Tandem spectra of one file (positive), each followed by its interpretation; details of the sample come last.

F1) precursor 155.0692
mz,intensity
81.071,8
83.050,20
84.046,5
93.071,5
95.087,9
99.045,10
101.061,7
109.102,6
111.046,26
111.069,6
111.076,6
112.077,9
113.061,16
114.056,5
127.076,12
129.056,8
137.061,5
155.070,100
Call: Ion formula C8H11O3+; adduct and structure open. May be an in-source fragment. (p = 0.98). RT 0.1 min.
Annotated peaks: 81.071 = C6H9+ | 83.050 = C5H7O+ | 93.071 = C7H9+ | 99.045 = C5H7O2+ | 101.061 = C5H9O2+ | 111.046 = C6H7O2+ | 113.061 = C6H9O2+ | 127.076 = C7H11O2+ | 129.056 = C6H9O3+ | 137.061 = C8H9O2+

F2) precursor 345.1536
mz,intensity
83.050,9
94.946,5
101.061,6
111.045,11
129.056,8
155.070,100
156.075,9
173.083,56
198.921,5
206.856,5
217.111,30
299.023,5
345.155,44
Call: Ion formula C16H25O8+; adduct and structure open. (p = 0.99). RT 0.1 min.
Annotated peaks: 83.050 = C5H7O+ | 101.061 = C5H9O2+ | 111.045 = C6H7O2+ | 129.056 = C6H9O3+ | 173.083 = C8H13O4+ | 345.155 = precursor

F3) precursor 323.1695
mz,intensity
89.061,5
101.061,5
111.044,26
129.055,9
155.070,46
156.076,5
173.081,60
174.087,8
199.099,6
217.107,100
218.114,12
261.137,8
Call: Ion formula C14H27O8+; adduct and structure open. Class: Fatty Acyls. (p = 0.98). RT 0.1 min.
Annotated peaks: 89.061 = C4H9O2+ | 101.061 = C5H9O2+ | 111.044 = C6H7O2+ | 129.055 = C6H9O3+ | 173.081 = C8H13O4+ | 217.107 = C10H17O5+

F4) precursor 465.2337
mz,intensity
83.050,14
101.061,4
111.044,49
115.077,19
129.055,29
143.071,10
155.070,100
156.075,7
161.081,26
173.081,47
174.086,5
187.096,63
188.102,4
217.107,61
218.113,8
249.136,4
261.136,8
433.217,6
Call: C21H37O11+; most likely C21H36O11 as [M+H]+. No structure assigned. (p = 0.91). RT 0.1 min.
Annotated peaks: 83.050 = C5H7O+ | 101.061 = C5H9O2+ | 111.044 = C6H7O2+ | 115.077 = C6H11O2+ | 129.055 = C6H9O3+ | 143.071 = C7H11O3+ | 161.081 = C7H13O4+ | 173.081 = C8H13O4+ | 187.096 = C9H15O4+ | 217.107 = C10H17O5+ | 249.136 = C11H21O6+ | 261.136 = C12H21O6+

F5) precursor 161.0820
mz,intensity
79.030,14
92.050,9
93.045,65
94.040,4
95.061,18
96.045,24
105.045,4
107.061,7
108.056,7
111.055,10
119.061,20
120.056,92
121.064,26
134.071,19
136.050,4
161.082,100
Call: Ion formula C8H9N4+; adduct and structure open. (p = 1.00). RT 0.2 min.
Annotated peaks: 79.030 = C4H3N2+ | 92.050 = C6H6N+ | 93.045 = C5H5N2+ | 94.040 = C4H4N3+ | 95.061 = C5H7N2+ | 105.045 = C6H5N2+ | 107.061 = C6H7N2+ | 108.056 = C5H6N3+ | 119.061 = C7H7N2+ | 120.056 = C6H6N3+ | 134.071 = C7H8N3+ | 161.082 = precursor

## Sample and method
Organism or sample type: Homo sapiens
MS platform: Q Exactive
Study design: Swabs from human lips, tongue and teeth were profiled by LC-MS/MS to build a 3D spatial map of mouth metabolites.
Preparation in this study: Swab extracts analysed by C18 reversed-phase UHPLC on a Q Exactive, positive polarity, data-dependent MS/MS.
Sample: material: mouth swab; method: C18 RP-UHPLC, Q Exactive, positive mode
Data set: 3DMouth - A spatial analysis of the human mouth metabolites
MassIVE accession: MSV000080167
